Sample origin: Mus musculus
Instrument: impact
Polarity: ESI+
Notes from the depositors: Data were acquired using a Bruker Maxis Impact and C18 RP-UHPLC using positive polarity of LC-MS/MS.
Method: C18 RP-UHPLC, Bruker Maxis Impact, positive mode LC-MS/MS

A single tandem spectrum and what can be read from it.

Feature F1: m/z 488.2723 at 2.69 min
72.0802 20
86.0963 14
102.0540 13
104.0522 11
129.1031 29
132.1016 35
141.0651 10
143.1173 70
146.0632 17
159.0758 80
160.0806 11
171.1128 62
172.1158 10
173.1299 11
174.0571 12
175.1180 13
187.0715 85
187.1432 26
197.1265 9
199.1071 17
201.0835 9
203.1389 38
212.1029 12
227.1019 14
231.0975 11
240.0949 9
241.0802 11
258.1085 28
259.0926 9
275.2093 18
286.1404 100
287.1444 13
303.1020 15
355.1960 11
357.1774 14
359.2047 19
Ion C21H38N5O8+, likely [M+H]+ of C21H37N5O8; structure open.
Assigned peaks: 72.0802 C4H10N+; 86.0963 C5H12N+; 102.0540 C4H8NO2+; 132.1016 C6H14NO2+; 141.0651 C6H9N2O2+; 143.1173 C7H15N2O+; 159.0758 C6H11N2O3+; 171.1128 C8H15N2O2+; 175.1180 C6H15N4O2+; 187.0715 C7H11N2O4+; 187.1432 C9H19N2O2+; 199.1071 C9H15N2O3+; 203.1389 C9H19N2O3+; 212.1029 C9H14N3O3+; 227.1019 C10H15N2O4+; 231.0975 C9H15N2O5+; 258.1085 C10H16N3O5+; 259.0926 C10H15N2O6+; 355.1960 C16H27N4O5+; 359.2047 C18H31O7+
